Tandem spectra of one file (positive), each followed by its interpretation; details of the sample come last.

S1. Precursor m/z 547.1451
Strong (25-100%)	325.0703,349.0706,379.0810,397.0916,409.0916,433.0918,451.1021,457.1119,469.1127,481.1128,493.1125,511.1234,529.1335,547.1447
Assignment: Composition C26H27O13+; not identified further. Elutes at 4.0 min.
Assigned peaks: 547.1447 C26H27O13+ precursor; 529.1335 C26H25O12+; 511.1234 C26H23O11+; 493.1125 C26H21O10+; 481.1128 C25H21O10+; 469.1127 C24H21O10+; 457.1119 C23H21O10+; 451.1021 C24H19O9+; 433.0918 C24H17O8+; 409.0916 C22H17O8+; 397.0916 C21H17O8+; 379.0810 C21H15O7+; 349.0706 C20H13O6+; 325.0703 C18H13O6+

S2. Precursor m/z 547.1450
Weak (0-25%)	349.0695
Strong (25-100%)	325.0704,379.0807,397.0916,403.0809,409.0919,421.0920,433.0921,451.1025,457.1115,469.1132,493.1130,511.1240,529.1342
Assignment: Composition C26H27O13+; not identified further. Likely class: Flavonoids. Elutes at 4.1 min.
Assigned peaks: 529.1342 C26H25O12+; 511.1240 C26H23O11+; 493.1130 C26H21O10+; 469.1132 C24H21O10+; 457.1115 C23H21O10+; 451.1025 C24H19O9+; 433.0921 C24H17O8+; 421.0920 C23H17O8+; 409.0919 C22H17O8+; 403.0809 C23H15O7+; 397.0916 C21H17O8+; 379.0807 C21H15O7+; 325.0704 C18H13O6+

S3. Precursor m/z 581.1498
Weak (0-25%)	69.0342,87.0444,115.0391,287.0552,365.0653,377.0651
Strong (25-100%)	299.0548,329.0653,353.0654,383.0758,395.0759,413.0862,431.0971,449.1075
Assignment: Composition C26H29O15+; not identified further. Likely class: Flavonoids. Elutes at 4.1 min.
Assigned peaks: 449.1075 C21H21O11+; 431.0971 C21H19O10+; 413.0862 C21H17O9+; 383.0758 C20H15O8+; 353.0654 C19H13O7+; 329.0653 C17H13O7+; 299.0548 C16H11O6+; 287.0552 C15H11O6+; 115.0391 C5H7O3+; 87.0444 C4H7O2+; 69.0342 C4H5O+

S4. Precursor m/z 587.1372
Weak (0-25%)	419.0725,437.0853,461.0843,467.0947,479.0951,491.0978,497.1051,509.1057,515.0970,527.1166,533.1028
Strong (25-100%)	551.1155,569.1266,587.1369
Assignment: Tentative: Schaftoside (C26H28O14, [M+Na]+), O=c1cc(-c2ccc(O)cc2)oc2c(C3OCC(O)C(O)C3O)c(O)c(C3OC(CO)C(O)C(O)C3O)c(O)c12, or a close isomer. The isomer Isoschaftoside (O=c1cc(-c2ccc(O)cc2)oc2c(C3OC(CO)C(O)C(O)C3O)c(O)c(C3OCC(O)C(O)C3O)c(O)c12) fits about as well. Elutes at 4.0 min.
Assigned peaks: 587.1369 C26H28NaO14+ precursor; 569.1266 C26H26NaO13+; 527.1166 C24H24NaO12+; 509.1057 C24H22NaO11+; 497.1051 C23H22NaO11+; 491.0978 C26H19O10+; 479.0951 C23H20NaO10+; 467.0947 C22H20NaO10+; 419.0725 C21H16NaO8+

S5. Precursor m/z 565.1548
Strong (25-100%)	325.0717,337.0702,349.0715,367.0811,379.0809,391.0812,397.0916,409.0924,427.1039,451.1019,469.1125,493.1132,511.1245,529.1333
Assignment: Isoschaftoside, O=c1cc(-c2ccc(O)cc2)oc2c(C3OC(CO)C(O)C(O)C3O)c(O)c(C3OCC(O)C(O)C3O)c(O)c12 or a close isomer (C26H28O14, [M+H]+). Likely class: Flavonoids. Elutes at 4.2 min.
Assigned peaks: 529.1333 C26H25O12+; 511.1245 C26H23O11+; 493.1132 C26H21O10+; 469.1125 C24H21O10+; 451.1019 C24H19O9+; 427.1039 C22H19O9+; 397.0916 C21H17O8+; 367.0811 C20H15O7+; 337.0702 C19H13O6+; 325.0717 C18H13O6+
Ranked candidates for C26H28O14 [M+H]+: Isoschaftoside, O=c1cc(-c2ccc(O)cc2)oc2c(C3OC(CO)C(O)C(O)C3O)c(O)c(C3OCC(O)C(O)C3O)c(O)c12 (0.31); Schaftoside, O=c1cc(-c2ccc(O)cc2)oc2c(C3OCC(O)C(O)C3O)c(O)c(C3OC(CO)C(O)C(O)C3O)c(O)c12 (0.27); Apigenin 6-C-glucoside 8-C-arabinoside, O=c1cc(-c2ccc(O)cc2)oc2c(C3OC(CO)C(O)C3O)c(O)c(C3OC(CO)C(O)C(O)C3O)c(O)c12 (0.04); O=c1c(C2OCC(O)C(O)C2O)c(-c2ccc(O)cc2)oc2cc(O)c(C3OC(CO)C(O)C(O)C3O)c(O)c12 (0.03); not listed (0.35)

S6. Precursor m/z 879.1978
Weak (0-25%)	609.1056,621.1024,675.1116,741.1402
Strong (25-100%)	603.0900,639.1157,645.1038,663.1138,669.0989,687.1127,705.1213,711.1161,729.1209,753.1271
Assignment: No annotation. Elutes at 4.1 min.

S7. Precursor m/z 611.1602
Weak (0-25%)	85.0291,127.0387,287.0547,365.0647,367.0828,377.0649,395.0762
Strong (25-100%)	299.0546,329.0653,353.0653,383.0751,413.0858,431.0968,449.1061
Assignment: Composition C27H31O16+; not identified further. Likely class: Flavonoids. Elutes at 4.0 min.
Assigned peaks: 431.0968 C21H19O10+; 413.0858 C21H17O9+; 383.0751 C20H15O8+; 353.0653 C19H13O7+; 329.0653 C17H13O7+; 299.0546 C16H11O6+; 287.0547 C15H11O6+; 85.0291 C4H5O2+

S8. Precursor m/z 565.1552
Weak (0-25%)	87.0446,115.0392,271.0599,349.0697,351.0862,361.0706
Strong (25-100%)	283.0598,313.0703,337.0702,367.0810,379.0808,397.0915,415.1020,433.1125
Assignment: Likely formula C26H28O14 ([M+H]+, ion C26H29O14+). Elutes at 4.3 min.
Assigned peaks: 433.1125 C21H21O10+; 415.1020 C21H19O9+; 397.0915 C21H17O8+; 367.0810 C20H15O7+; 351.0862 C20H15O6+; 337.0702 C19H13O6+; 313.0703 C17H13O6+; 283.0598 C16H11O5+; 271.0599 C15H11O5+; 115.0392 C5H7O3+; 87.0446 C4H7O2+
Ranked candidates for C26H28O14 [M+H]+: O=c1cc(-c2ccc(O)cc2)oc2c(C3OC(CO)C(O)C(O)C3OC3OCC(O)C(O)C3O)c(O)cc(O)c12 (0.34); Isovitexin 2''-O-arabinoside, O=c1cc(-c2ccc(O)cc2)oc2cc(O)c(C3OC(CO)C(O)C(O)C3OC3OCC(O)C(O)C3O)c(O)c12 (0.13); not listed (0.53)

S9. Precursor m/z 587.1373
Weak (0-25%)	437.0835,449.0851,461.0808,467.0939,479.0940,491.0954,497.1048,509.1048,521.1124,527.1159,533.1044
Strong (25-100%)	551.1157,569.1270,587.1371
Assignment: Level 3: C26H28O14 | [M+Na]+ | Schaftoside or isomer | O=c1cc(-c2ccc(O)cc2)oc2c(C3OCC(O)C(O)C3O)c(O)c(C3OC(CO)C(O)C(O)C3O)c(O)c12 Could also be Isoschaftoside (O=c1cc(-c2ccc(O)cc2)oc2c(C3OC(CO)C(O)C(O)C3O)c(O)c(C3OCC(O)C(O)C3O)c(O)c12). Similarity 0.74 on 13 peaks. Elutes at 4.1 min.
Assigned peaks: 587.1371 C26H28NaO14+ precursor; 569.1270 C26H26NaO13+; 527.1159 C24H24NaO12+; 509.1048 C24H22NaO11+; 497.1048 C23H22NaO11+; 479.0940 C23H20NaO10+; 467.0939 C22H20NaO10+; 449.0851 C22H18NaO9+; 437.0835 C21H18NaO9+

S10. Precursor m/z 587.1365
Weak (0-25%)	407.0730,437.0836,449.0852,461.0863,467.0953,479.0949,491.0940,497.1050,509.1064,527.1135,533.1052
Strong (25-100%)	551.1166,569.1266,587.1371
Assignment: Tentative: Schaftoside (C26H28O14, [M+Na]+), O=c1cc(-c2ccc(O)cc2)oc2c(C3OCC(O)C(O)C3O)c(O)c(C3OC(CO)C(O)C(O)C3O)c(O)c12, or a close isomer. Alternative with the same formula: Isoschaftoside (O=c1cc(-c2ccc(O)cc2)oc2c(C3OC(CO)C(O)C(O)C3O)c(O)c(C3OCC(O)C(O)C3O)c(O)c12). Belongs to Phenylpropanoids and polyketides > Flavonoids. Elutes at 4.0 min.
Assigned peaks: 587.1371 C26H28NaO14+ precursor; 569.1266 C26H26NaO13+; 497.1050 C23H22NaO11+; 479.0949 C23H20NaO10+; 467.0953 C22H20NaO10+; 461.0863 C25H17O9+; 437.0836 C21H18NaO9+; 407.0730 C20H16NaO8+

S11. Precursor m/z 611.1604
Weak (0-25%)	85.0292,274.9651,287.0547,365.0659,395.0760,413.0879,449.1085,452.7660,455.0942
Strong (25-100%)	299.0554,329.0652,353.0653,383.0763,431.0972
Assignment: Composition C27H31O16+; not identified further. Likely class: Flavonoids. Elutes at 4.0 min.
Assigned peaks: 449.1085 C21H21O11+; 431.0972 C21H19O10+; 413.0879 C21H17O9+; 383.0763 C20H15O8+; 353.0653 C19H13O7+; 329.0652 C17H13O7+; 299.0554 C16H11O6+; 287.0547 C15H11O6+; 85.0292 C4H5O2+

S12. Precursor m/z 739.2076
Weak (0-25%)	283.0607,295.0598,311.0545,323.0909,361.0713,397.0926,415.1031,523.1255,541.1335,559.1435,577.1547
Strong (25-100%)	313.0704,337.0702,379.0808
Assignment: Likely formula C33H38O19 ([M+H]+, ion C33H39O19+). Likely class: Flavonoids. Elutes at 4.3 min.
Assigned peaks: 577.1547 C27H29O14+; 559.1435 C27H27O13+; 541.1335 C27H25O12+; 415.1031 C21H19O9+; 397.0926 C21H17O8+; 379.0808 C21H15O7+; 361.0713 C21H13O6+; 337.0702 C19H13O6+; 323.0909 C19H15O5+; 313.0704 C17H13O6+; 295.0598 C17H11O5+; 283.0607 C16H11O5+

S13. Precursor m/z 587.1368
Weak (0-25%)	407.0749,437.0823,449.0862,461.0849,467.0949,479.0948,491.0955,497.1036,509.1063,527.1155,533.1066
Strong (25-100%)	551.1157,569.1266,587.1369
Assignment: [M+Na]+ of C26H28O14. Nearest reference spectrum Schaftoside, C1(c2c(O)c(C3OC(CO)C(O)C(O)C3O)c(O)c3c(=O)cc(-c4ccc(O)cc4)oc23)OCC(O)C(O)C1O; the fit is partial, so an isomer is as likely. Alternative with the same formula: Isoschaftoside (O=c1cc(-c2ccc(O)cc2)oc2c(C3OC(CO)C(O)C(O)C3O)c(O)c(C3OCC(O)C(O)C3O)c(O)c12). Compound class: Phenylpropanoids and polyketides / Flavonoids. Elutes at 4.0 min.
Assigned peaks: 587.1369 C26H28NaO14+ precursor; 569.1266 C26H26NaO13+; 527.1155 C24H24NaO12+; 479.0948 C23H20NaO10+; 467.0949 C22H20NaO10+; 449.0862 C24H17O9+; 407.0749 C20H16NaO8+

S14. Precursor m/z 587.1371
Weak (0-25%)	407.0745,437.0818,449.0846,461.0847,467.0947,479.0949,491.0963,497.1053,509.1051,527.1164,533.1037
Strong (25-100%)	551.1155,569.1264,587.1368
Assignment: C26H28O14, [M+Na]+: Schaftoside or an isomer (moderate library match). OC1C(c2c(O)c(C3OCC(O)C(O)C3O)c3oc(-c4ccc(O)cc4)cc(=O)c3c2O)OC(CO)C(O)C1O The spectrum does not separate it from Isoschaftoside (O=c1cc(-c2ccc(O)cc2)oc2c(C3OC(CO)C(O)C(O)C3O)c(O)c(C3OCC(O)C(O)C3O)c(O)c12). (Phenylpropanoids and polyketides > Flavonoids). Elutes at 4.1 min.
Assigned peaks: 587.1368 C26H28NaO14+ precursor; 569.1264 C26H26NaO13+; 527.1164 C24H24NaO12+; 509.1051 C24H22NaO11+; 497.1053 C23H22NaO11+; 479.0949 C23H20NaO10+; 467.0947 C22H20NaO10+; 449.0846 C22H18NaO9+; 407.0745 C20H16NaO8+

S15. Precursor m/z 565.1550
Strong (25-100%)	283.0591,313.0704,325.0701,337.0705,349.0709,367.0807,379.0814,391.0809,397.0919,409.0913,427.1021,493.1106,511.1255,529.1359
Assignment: Putatively Schaftoside (C26H28O14, [M+H]+): O=c1cc(-c2ccc(O)cc2)oc2c(C3OCC(O)C(O)C3O)c(O)c(C3OC(CO)C(O)C(O)C3O)c(O)c12 Ambiguous: Isoschaftoside (O=c1cc(-c2ccc(O)cc2)oc2c(C3OC(CO)C(O)C(O)C3O)c(O)c(C3OCC(O)C(O)C3O)c(O)c12) fits too. Class: Flavonoids. Elutes at 4.2 min.
Assigned peaks: 529.1359 C26H25O12+; 427.1021 C22H19O9+; 397.0919 C21H17O8+; 367.0807 C20H15O7+; 337.0705 C19H13O6+; 325.0701 C18H13O6+

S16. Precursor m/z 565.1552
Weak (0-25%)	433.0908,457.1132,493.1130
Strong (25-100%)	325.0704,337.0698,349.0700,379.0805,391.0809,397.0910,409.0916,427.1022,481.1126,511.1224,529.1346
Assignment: C26H28O14, seen as [M+H]+. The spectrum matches Isoschaftoside, C1(O)C(O)C(CO)OC(c2c(O)c(C3OCC(O)C(O)C3O)c(O)c3c(=O)cc(-c4ccc(O)cc4)oc23)C1O (MSI level 2). Ambiguous: Schaftoside (O=c1cc(-c2ccc(O)cc2)oc2c(C3OCC(O)C(O)C3O)c(O)c(C3OC(CO)C(O)C(O)C3O)c(O)c12) fits too. Elutes at 4.0 min.
Assigned peaks: 529.1346 C26H25O12+; 511.1224 C26H23O11+; 493.1130 C26H21O10+; 481.1126 C25H21O10+; 433.0908 C24H17O8+; 427.1022 C22H19O9+; 397.0910 C21H17O8+; 337.0698 C19H13O6+; 325.0704 C18H13O6+

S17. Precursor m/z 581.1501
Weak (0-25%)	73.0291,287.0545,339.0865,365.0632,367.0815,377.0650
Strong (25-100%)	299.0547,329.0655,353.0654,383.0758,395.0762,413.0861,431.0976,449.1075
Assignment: Composition C26H29O15+; not identified further. Likely class: Flavonoids. Elutes at 4.0 min.
Assigned peaks: 449.1075 C21H21O11+; 431.0976 C21H19O10+; 413.0861 C21H17O9+; 383.0758 C20H15O8+; 367.0815 C20H15O7+; 353.0654 C19H13O7+; 339.0865 C19H15O6+; 329.0655 C17H13O7+; 299.0547 C16H11O6+; 287.0545 C15H11O6+; 73.0291 C3H5O2+

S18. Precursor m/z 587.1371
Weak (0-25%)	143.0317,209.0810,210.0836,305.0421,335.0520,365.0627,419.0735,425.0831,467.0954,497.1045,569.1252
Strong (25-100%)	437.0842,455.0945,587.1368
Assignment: C26H28O14, [M+Na]+: Isovitexin 2''-O-arabinoside or an isomer (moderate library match). O=c1cc(-c2ccc(O)cc2)oc2cc(O)c(C3OC(CO)C(O)C(O)C3OC3OCC(O)C(O)C3O)c(O)c12. Class: Phenylpropanoids and polyketides / Flavonoids. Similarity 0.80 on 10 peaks. Elutes at 4.3 min.
Assigned peaks: 587.1368 C26H28NaO14+ precursor; 569.1252 C26H26NaO13+; 497.1045 C23H22NaO11+; 467.0954 C22H20NaO10+; 455.0945 C21H20NaO10+; 437.0842 C21H18NaO9+; 419.0735 C21H16NaO8+; 365.0627 C18H14NaO7+; 335.0520 C17H12NaO6+; 305.0421 C16H10NaO5+; 143.0317 C4H8NaO4+

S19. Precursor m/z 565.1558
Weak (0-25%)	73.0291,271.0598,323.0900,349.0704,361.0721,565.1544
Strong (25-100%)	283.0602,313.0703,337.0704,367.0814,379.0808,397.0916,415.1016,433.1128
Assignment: Likely formula C26H28O14 ([M+H]+, ion C26H29O14+). Elutes at 4.3 min.
Assigned peaks: 565.1544 C26H29O14+ precursor; 433.1128 C21H21O10+; 415.1016 C21H19O9+; 397.0916 C21H17O8+; 367.0814 C20H15O7+; 337.0704 C19H13O6+; 313.0703 C17H13O6+; 283.0602 C16H11O5+; 271.0598 C15H11O5+; 73.0291 C3H5O2+
Ranked candidates for C26H28O14 [M+H]+: O=c1cc(-c2ccc(O)cc2)oc2c(C3OC(CO)C(O)C(O)C3OC3OCC(O)C(O)C3O)c(O)cc(O)c12 (0.34); Isovitexin 2''-O-arabinoside, O=c1cc(-c2ccc(O)cc2)oc2cc(O)c(C3OC(CO)C(O)C(O)C3OC3OCC(O)C(O)C3O)c(O)c12 (0.13); not listed (0.53)

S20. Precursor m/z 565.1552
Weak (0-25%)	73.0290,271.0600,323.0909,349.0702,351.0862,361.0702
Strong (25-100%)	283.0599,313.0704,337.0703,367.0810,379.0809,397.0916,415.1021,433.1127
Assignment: Likely formula C26H28O14 ([M+H]+, ion C26H29O14+). Elutes at 4.3 min.
Assigned peaks: 433.1127 C21H21O10+; 415.1021 C21H19O9+; 397.0916 C21H17O8+; 367.0810 C20H15O7+; 351.0862 C20H15O6+; 337.0703 C19H13O6+; 323.0909 C19H15O5+; 313.0704 C17H13O6+; 283.0599 C16H11O5+; 271.0600 C15H11O5+; 73.0290 C3H5O2+
Ranked candidates for C26H28O14 [M+H]+: O=c1cc(-c2ccc(O)cc2)oc2c(C3OC(CO)C(O)C(O)C3OC3OCC(O)C(O)C3O)c(O)cc(O)c12 (0.34); Isovitexin 2''-O-arabinoside, O=c1cc(-c2ccc(O)cc2)oc2cc(O)c(C3OC(CO)C(O)C(O)C3OC3OCC(O)C(O)C3O)c(O)c12 (0.13); not listed (0.53)

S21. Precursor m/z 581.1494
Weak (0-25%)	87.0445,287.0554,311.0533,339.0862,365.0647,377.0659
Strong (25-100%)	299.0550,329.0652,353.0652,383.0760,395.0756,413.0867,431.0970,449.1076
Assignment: Composition C26H29O15+; not identified further. Likely class: Flavonoids. Elutes at 4.0 min.
Assigned peaks: 449.1076 C21H21O11+; 431.0970 C21H19O10+; 413.0867 C21H17O9+; 383.0760 C20H15O8+; 353.0652 C19H13O7+; 339.0862 C19H15O6+; 329.0652 C17H13O7+; 299.0550 C16H11O6+; 287.0554 C15H11O6+; 87.0445 C4H7O2+

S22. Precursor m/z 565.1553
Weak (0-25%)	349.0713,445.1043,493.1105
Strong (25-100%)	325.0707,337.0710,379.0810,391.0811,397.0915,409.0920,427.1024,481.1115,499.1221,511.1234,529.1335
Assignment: Neutral formula C26H28O14 ([M+H]+); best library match Isoschaftoside, SMILES O=c1cc(-c2ccc(O)cc2)oc2c(C3OC(CO)C(O)C(O)C3O)c(O)c(C3OCC(O)C(O)C3O)c(O)c12. The isomer Schaftoside (O=c1cc(-c2ccc(O)cc2)oc2c(C3OCC(O)C(O)C3O)c(O)c(C3OC(CO)C(O)C(O)C3O)c(O)c12) fits about as well. Belongs to Phenylpropanoids and polyketides > Flavonoids. Elutes at 4.1 min.
Assigned peaks: 529.1335 C26H25O12+; 511.1234 C26H23O11+; 499.1221 C25H23O11+; 481.1115 C25H21O10+; 427.1024 C22H19O9+; 397.0915 C21H17O8+; 337.0710 C19H13O6+; 325.0707 C18H13O6+

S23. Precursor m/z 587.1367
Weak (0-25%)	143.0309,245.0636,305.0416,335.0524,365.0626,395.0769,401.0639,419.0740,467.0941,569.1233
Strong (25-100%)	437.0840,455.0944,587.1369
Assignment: [M+Na]+ of C26H28O14. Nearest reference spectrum Isovitexin 2''-O-arabinoside, C1(OC2OCC(O)C(O)C2O)C(c2c(O)cc3oc(-c4ccc(O)cc4)cc(=O)c3c2O)OC(CO)C(O)C1O; the fit is partial, so an isomer is as likely. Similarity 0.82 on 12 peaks. Elutes at 4.3 min.
Assigned peaks: 587.1369 C26H28NaO14+ precursor; 467.0941 C22H20NaO10+; 455.0944 C21H20NaO10+; 437.0840 C21H18NaO9+; 419.0740 C21H16NaO8+; 395.0769 C21H15O8+; 365.0626 C18H14NaO7+; 335.0524 C17H12NaO6+; 305.0416 C16H10NaO5+; 245.0636 C8H14NaO7+; 143.0309 C4H8NaO4+

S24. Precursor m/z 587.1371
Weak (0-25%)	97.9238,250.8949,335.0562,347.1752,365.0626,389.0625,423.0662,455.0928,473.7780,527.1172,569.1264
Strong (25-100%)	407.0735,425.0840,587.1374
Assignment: Composition C26H28NaO14+; not identified further. Elutes at 4.2 min.
Assigned peaks: 587.1374 C26H28NaO14+ precursor; 569.1264 C26H26NaO13+; 527.1172 C24H24NaO12+; 425.0840 C20H18NaO9+; 407.0735 C20H16NaO8+; 389.0625 C20H14NaO7+; 365.0626 C18H14NaO7+; 335.0562 C19H11O6+

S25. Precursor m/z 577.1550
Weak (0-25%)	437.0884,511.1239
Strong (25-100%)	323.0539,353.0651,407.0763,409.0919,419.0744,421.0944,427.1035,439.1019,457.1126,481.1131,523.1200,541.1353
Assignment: Composition C27H29O14+; not identified further. Elutes at 4.2 min.
Assigned peaks: 541.1353 C27H25O12+; 511.1239 C26H23O11+; 481.1131 C25H21O10+; 457.1126 C23H21O10+; 439.1019 C23H19O9+; 427.1035 C22H19O9+; 409.0919 C22H17O8+; 353.0651 C19H13O7+
Ranked candidates for C27H30O15 [M+H-H2O]+: Vicenin 2, O=c1cc(-c2ccc(O)cc2)oc2c(C3OC(CO)C(O)C(O)C3O)c(O)c(C3OC(CO)C(O)C(O)C3O)c(O)c12 (0.20); O=c1c(-c2ccc(O)cc2)coc2c(C3OC(CO)C(O)C(O)C3O)c(O)c(C3OC(CO)C(O)C(O)C3O)c(O)c12 (0.06); not listed (0.74)

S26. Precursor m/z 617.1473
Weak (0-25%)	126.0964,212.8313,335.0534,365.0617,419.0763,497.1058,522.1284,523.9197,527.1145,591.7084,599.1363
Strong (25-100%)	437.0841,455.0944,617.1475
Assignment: Saponarin, C27H30O15, [M+Na]+, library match (level 2). SMILES O=c1cc(-c2ccc(O)cc2)oc2cc(OC3OC(CO)C(O)C(O)C3O)c(C3OC(CO)C(O)C(O)C3O)c(O)c12 No standard was run, so an isomer is possible. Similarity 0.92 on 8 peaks. Elutes at 4.0 min.
Assigned peaks: 617.1475 C27H30NaO15+ precursor; 599.1363 C27H28NaO14+; 527.1145 C24H24NaO12+; 497.1058 C23H22NaO11+; 455.0944 C21H20NaO10+; 437.0841 C21H18NaO9+; 335.0534 C17H12NaO6+

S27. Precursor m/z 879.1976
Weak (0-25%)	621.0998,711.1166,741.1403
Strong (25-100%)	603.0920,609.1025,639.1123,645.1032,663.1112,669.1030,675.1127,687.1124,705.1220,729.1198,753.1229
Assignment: Unassigned. Elutes at 4.2 min.

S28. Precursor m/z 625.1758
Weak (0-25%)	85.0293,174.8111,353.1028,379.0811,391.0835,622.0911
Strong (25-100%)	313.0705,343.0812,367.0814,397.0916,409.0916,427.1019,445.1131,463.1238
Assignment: Composition C28H33O16+; not identified further. Likely class: Flavonoids. Elutes at 4.3 min.
Assigned peaks: 463.1238 C22H23O11+; 445.1131 C22H21O10+; 427.1019 C22H19O9+; 397.0916 C21H17O8+; 367.0814 C20H15O7+; 353.1028 C20H17O6+; 343.0812 C18H15O7+; 313.0705 C17H13O6+

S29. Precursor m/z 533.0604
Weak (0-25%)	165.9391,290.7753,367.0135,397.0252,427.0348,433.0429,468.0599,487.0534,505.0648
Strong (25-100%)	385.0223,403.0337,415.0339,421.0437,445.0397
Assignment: Unassigned. Elutes at 4.1 min.

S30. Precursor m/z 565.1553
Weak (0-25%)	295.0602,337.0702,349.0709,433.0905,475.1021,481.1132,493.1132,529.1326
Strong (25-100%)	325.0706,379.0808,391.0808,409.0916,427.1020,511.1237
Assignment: Isoschaftoside, C26H28O14, [M+H]+, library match (level 2). SMILES O=c1cc(-c2ccc(O)cc2)oc2c(C3OC(CO)C(O)C(O)C3O)c(O)c(C3OCC(O)C(O)C3O)c(O)c12 The spectrum does not separate it from Schaftoside (O=c1cc(-c2ccc(O)cc2)oc2c(C3OCC(O)C(O)C3O)c(O)c(C3OC(CO)C(O)C(O)C3O)c(O)c12). (Phenylpropanoids and polyketides > Flavonoids). Elutes at 4.0 min.
Assigned peaks: 529.1326 C26H25O12+; 511.1237 C26H23O11+; 493.1132 C26H21O10+; 481.1132 C25H21O10+; 475.1021 C26H19O9+; 433.0905 C24H17O8+; 427.1020 C22H19O9+; 337.0702 C19H13O6+; 325.0706 C18H13O6+; 295.0602 C17H11O5+

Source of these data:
Source: Thunbergia battiscombei
MS platform: Orbitrap Fusion
Study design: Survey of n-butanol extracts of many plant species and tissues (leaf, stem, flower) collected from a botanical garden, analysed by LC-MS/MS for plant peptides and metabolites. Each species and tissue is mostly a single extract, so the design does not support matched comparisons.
Material: leaf
Setting: botanical garden, adult live plants
Project: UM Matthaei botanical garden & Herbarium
